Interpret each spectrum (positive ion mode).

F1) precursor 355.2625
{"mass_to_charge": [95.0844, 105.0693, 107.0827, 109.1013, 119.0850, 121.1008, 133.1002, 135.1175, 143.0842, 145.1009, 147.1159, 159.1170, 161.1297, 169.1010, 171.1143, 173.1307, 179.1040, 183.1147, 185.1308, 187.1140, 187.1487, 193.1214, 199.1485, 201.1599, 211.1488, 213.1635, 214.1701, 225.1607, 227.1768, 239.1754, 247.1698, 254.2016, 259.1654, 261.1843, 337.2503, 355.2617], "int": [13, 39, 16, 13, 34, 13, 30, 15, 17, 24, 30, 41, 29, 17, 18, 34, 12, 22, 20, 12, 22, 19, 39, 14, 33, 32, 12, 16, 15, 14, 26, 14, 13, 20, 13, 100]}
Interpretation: Ion formula C24H35O2+; adduct and structure open. Class: Steroids and steroid derivatives. Observed at 6.8 min.
Peak assignments: 95.0844: C7H11+ | 105.0693: C8H9+ | 109.1013: C8H13+ | 119.0850: C9H11+ | 121.1008: C9H13+ | 133.1002: C10H13+ | 135.1175: C10H15+ | 143.0842: C11H11+ | 145.1009: C11H13+ | 147.1159: C11H15+ | 159.1170: C12H15+ | 169.1010: C13H13+ | 173.1307: C13H17+ | 183.1147: C14H15+ | 185.1308: C14H17+ | 187.1487: C14H19+ | 193.1214: C12H17O2+ | 199.1485: C15H19+ | 211.1488: C16H19+ | 213.1635: C16H21+ | 225.1607: C17H21+ | 227.1768: C17H23+ | 247.1698: C16H23O2+ | 261.1843: C17H25O2+ (C7H10 lost) | 337.2503: C24H33O+ (H2O lost) | 355.2617: C24H35O2+ precursor

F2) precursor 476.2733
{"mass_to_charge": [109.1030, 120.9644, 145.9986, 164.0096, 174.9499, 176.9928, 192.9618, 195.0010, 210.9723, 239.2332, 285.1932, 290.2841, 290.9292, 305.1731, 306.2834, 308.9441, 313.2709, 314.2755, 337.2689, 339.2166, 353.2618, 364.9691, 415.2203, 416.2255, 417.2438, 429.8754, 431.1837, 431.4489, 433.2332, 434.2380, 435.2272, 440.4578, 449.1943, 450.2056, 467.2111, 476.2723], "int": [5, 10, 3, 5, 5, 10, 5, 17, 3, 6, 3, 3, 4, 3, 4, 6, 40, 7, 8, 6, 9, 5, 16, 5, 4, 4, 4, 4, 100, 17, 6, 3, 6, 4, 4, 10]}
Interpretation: C21H44NO7P, [M+Na]+: LPE 16:0 or an isomer (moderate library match). Compound class: lysophosphatidylethanolamine. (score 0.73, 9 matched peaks). Observed at 8.6 min.
Peak assignments: 195.0010: C3H9NaO6P+ | 313.2709: C19H37O3+ | 353.2618: C19H38NaO4+ | 415.2203: C19H37NaO6P+ (C2H7NO lost) | 433.2332: C19H39NaO7P+ (C2H5N lost) | 476.2723: C21H44NNaO7P+ precursor

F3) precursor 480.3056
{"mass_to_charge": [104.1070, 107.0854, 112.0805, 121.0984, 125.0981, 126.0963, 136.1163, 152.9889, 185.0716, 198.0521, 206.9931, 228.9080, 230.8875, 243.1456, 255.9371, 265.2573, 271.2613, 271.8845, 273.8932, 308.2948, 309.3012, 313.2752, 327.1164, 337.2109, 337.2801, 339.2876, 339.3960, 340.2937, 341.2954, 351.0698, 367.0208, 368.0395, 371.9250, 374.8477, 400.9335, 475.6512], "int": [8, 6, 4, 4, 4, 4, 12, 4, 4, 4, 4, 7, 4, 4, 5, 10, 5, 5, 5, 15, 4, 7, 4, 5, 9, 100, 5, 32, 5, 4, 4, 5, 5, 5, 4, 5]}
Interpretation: LPE 18:1, C23H46NO7P, [M+H]+; lysophosphatidylethanolamine by its class-specific fragments. Double-bond position and branching are not determined. Observed at 8.8 min.
Peak assignments: 107.0854: C8H11+ | 271.2613: C17H35O2+ | 308.2948: C20H38NO+ | 337.2109: C16H34O5P+ | 339.2876: C21H39O3+

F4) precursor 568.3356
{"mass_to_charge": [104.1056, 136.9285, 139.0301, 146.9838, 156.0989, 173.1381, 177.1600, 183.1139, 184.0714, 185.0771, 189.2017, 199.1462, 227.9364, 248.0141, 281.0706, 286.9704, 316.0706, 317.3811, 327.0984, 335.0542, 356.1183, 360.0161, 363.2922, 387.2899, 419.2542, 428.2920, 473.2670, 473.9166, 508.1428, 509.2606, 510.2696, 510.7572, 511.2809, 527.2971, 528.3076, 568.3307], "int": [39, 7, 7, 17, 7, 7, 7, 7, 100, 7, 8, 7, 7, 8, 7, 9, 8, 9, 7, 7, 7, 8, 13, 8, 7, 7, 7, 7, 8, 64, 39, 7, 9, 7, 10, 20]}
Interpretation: Ion formula C28H52NNaO7P+; adduct and structure open. Another ion of the same compound would help confirm this. Observed at 8.8 min.
Peak assignments: 104.1056: C5H14NO+ | 146.9838: C4H4O4P+ | 156.0989: C6H15NNaO2+ | 327.0984: C13H21NaO6P+ | 356.1183: C14H24NNaO6P+ | 509.2606: C25H43NaO7P+ (C3H9N lost) | 511.2809: C25H45NaO7P+ (C3H7N lost) | 568.3307: C28H52NNaO7P+ precursor

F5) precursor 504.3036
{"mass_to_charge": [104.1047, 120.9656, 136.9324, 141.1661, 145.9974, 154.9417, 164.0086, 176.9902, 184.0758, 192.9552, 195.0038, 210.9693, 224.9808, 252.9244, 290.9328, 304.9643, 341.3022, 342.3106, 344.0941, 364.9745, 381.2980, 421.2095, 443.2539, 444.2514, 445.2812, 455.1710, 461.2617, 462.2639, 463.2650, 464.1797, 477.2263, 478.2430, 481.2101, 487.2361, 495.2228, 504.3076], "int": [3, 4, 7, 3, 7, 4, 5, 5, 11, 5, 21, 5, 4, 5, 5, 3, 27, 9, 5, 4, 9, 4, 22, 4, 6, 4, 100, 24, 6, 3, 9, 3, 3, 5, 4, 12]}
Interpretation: Level 3: C23H48NO7P | [M+Na]+ | LPE 18:0 or isomer. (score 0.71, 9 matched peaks). Observed at 9.5 min.
Peak assignments: 145.9974: C2H6NNaO3P+ | 341.3022: C21H41O3+ | 381.2980: C21H42NaO4+ | 443.2539: C21H41NaO6P+ (C2H7NO lost) | 461.2617: C21H43NaO7P+ (C2H5N lost) | 504.3076: C23H48NNaO7P+ precursor

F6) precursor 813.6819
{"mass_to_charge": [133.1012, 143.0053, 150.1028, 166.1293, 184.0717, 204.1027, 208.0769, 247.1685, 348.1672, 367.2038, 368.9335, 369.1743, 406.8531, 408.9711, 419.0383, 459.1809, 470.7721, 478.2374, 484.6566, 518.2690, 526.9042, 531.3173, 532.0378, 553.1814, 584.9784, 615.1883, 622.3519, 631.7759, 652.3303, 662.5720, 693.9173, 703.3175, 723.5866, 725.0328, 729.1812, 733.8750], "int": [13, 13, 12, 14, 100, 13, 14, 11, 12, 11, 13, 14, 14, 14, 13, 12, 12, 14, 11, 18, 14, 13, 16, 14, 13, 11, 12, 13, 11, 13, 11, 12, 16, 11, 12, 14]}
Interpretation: Fragments are those of a sphingomyelin. Mass fits SM 42:2;O2, C47H93N2O6P, as [M+H]+. Observed at 11.9 min.
Peak assignments: 133.1012: C10H13+ | 184.0717: C5H15NO4P+ | 204.1027: C12H14NO2+ | 208.0769: C14H10NO+ | 247.1685: C16H23O2+

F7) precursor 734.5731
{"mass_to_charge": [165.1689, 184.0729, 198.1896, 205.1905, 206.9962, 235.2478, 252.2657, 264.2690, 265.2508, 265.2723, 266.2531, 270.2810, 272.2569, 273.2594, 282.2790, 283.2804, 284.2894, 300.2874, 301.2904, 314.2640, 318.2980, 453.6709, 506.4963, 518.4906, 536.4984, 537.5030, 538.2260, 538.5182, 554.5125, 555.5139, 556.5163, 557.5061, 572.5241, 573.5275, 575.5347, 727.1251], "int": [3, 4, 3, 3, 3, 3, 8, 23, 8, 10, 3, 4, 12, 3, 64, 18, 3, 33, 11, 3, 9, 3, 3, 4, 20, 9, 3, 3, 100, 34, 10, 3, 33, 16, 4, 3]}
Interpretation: Ion C40H80NO10+, likely [M+H]+ of C40H79NO10; structure open. Class: Sphingolipids. Observed at 12.4 min.
Peak assignments: 252.2657: C17H34N+ | 264.2690: C18H34N+ | 265.2508: C18H33O+ | 270.2810: C17H36NO+ | 272.2569: C16H34NO2+ | 282.2790: C18H36NO+ | 300.2874: C18H38NO2+ | 318.2980: C18H40NO3+ | 536.4984: C34H66NO3+ | 554.5125: C34H68NO4+ | 572.5241: C34H70NO5+

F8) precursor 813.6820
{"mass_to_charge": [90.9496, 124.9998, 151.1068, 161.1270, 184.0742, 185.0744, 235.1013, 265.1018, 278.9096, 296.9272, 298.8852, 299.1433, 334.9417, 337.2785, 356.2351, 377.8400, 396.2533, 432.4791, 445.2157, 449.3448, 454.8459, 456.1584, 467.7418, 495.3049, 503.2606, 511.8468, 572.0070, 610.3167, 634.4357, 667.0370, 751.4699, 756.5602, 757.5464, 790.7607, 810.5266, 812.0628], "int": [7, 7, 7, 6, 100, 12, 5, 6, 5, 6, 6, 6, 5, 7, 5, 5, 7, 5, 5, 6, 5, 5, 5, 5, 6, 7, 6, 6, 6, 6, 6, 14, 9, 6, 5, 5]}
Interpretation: Lipid: SM 42:2;O2 (C47H93N2O6P, [M+H]+). Sum composition; the individual chains are not resolved. Observed at 12.5 min.
Peak assignments: 124.9998: C2H6O4P+ | 151.1068: C5H15N2O3+ | 161.1270: C7H17N2O2+ | 449.3448: C23H50N2O4P+

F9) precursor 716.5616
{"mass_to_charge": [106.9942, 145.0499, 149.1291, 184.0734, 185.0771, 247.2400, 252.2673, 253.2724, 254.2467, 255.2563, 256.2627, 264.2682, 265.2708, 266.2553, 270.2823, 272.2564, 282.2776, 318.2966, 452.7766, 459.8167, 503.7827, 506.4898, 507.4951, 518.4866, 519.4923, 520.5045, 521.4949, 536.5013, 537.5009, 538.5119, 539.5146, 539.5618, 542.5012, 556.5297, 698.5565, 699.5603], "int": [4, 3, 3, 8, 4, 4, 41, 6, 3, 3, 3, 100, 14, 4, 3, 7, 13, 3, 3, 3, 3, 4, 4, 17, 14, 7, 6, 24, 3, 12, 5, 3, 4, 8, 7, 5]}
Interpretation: Tentative: HexCer 34:1;O3 (C40H77NO9, [M+H]+). Compound class: hexosylceramide. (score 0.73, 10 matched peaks). Observed at 12.8 min.
Peak assignments: 184.0734: C12H10NO+ | 252.2673: C17H34N+ | 264.2682: C18H34N+ | 272.2564: C16H34NO2+ | 282.2776: C18H36NO+ | 506.4898: C33H64NO2+ | 518.4866: C34H64NO2+ | 520.5045: C34H66NO2+ | 536.5013: C34H66NO3+ | 698.5565: C40H76NO8+ (H2O lost)

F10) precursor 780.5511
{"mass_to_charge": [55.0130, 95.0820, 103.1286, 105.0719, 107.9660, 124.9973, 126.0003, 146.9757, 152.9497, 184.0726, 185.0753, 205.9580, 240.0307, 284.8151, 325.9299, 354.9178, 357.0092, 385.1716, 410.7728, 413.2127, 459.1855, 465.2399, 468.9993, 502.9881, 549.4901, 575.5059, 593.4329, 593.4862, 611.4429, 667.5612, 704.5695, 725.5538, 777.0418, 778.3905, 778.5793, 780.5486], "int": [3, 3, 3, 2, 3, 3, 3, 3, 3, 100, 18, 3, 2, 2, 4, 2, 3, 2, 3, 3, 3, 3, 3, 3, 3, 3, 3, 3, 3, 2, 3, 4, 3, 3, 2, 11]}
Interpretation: PC 36:5, C44H78NO8P, [M+H]+; phosphatidylcholine by its class-specific fragments. Observed at 12.8 min.
Peak assignments: 184.0726: C5H15NO4P+ | 780.5486: C44H79NO8P+ precursor

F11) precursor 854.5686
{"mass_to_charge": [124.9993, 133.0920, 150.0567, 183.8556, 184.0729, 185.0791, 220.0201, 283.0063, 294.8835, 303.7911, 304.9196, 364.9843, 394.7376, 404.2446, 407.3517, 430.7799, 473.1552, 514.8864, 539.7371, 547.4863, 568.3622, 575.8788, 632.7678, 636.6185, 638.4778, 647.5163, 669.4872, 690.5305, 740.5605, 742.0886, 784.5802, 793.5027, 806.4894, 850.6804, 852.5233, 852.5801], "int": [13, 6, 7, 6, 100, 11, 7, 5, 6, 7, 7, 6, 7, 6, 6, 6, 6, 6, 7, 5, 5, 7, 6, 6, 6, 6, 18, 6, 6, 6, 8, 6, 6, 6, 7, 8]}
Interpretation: [M+H]+ of PC 42:10, C50H80NO8P (rule-based lipid annotation). Only the total of carbons and double bonds is known. Observed at 12.9 min.
Peak assignments: 124.9993: C2H6O4P+ | 184.0729: C5H15NO4P+ | 220.0201: C3H11NO8P+ | 407.3517: C26H47O3+

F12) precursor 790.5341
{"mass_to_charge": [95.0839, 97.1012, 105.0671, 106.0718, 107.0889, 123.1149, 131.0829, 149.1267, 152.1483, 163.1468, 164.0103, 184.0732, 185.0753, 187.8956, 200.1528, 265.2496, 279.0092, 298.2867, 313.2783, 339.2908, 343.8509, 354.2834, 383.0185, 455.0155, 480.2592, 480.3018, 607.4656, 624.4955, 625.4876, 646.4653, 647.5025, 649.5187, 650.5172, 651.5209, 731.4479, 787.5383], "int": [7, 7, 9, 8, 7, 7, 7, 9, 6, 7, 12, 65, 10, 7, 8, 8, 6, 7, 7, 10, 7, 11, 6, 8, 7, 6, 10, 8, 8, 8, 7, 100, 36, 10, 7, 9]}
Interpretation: Ion formula C45H77NO8P+; adduct and structure open. Class: Glycerophospholipids. Observed at 13.2 min.
Peak assignments: 95.0839: C7H11+ | 97.1012: C7H13+ | 123.1149: C9H15+ | 163.1468: C12H19+ | 164.0103: C4H7NO4P+ | 265.2496: C18H33O+ | 480.3018: C23H47NO7P+ | 649.5187: C43H69O4+

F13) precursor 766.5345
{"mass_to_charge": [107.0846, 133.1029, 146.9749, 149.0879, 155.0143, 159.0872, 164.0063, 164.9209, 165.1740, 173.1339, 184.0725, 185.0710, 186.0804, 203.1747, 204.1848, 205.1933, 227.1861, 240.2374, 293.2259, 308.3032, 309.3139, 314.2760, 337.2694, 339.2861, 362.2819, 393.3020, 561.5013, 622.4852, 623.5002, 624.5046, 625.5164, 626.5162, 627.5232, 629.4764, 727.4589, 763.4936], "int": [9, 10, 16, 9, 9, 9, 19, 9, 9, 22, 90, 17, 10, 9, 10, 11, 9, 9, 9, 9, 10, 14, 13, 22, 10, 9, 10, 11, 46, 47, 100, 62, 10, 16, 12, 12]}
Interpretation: Ion formula C43H77NO8P+; adduct and structure open. Class: Glycerophospholipids. Observed at 13.3 min.
Peak assignments: 107.0846: C8H11+ | 184.0725: C5H15NO4P+ | 205.1933: C15H25+ | 309.3139: C21H41O+ | 337.2694: C21H37O3+ | 339.2861: C21H39O3+ | 624.5046: C37H71NO4P+ | 625.5164: C41H69O4+

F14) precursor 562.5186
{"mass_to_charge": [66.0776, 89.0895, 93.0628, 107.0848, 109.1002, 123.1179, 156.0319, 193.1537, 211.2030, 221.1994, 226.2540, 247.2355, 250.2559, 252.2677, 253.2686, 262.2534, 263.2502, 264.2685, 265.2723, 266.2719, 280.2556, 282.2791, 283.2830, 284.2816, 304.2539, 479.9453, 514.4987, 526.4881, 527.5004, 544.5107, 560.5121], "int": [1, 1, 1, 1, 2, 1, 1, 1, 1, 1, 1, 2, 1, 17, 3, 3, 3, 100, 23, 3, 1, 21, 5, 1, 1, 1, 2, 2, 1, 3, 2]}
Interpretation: ceramide; Cer 18:1;O2/18:2; C36H67NO3; [M+H]+. Observed at 13.6 min.
Peak assignments: 252.2677: C17H34N+ | 264.2685: C18H34N+ | 282.2791: C18H36NO+

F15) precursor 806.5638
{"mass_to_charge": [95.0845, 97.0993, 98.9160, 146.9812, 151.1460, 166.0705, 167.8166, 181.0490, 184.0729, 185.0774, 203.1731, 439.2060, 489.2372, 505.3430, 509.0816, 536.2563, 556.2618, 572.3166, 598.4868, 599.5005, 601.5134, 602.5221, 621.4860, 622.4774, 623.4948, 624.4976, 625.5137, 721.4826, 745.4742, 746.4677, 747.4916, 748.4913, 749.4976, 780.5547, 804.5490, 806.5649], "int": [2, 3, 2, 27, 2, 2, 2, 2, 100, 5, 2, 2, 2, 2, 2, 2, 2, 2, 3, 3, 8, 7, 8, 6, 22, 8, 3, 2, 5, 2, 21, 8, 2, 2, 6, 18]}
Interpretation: Ion C46H81NO8P+, likely [M+H]+ of C46H80NO8P; structure open. Class: Glycerophospholipids. Observed at 13.7 min.
Peak assignments: 184.0729: C5H15NO4P+ | 747.4916: C43H72O8P+ (C3H9N lost) | 748.4913: C42H71NO8P+ (C4H10 lost) | 806.5649: C46H81NO8P+ precursor

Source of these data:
Organism or sample type: Mus musculus
MS platform: maXis
Preparation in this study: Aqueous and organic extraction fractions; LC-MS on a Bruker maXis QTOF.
Extract: aqueous
Title: Mouse dataset
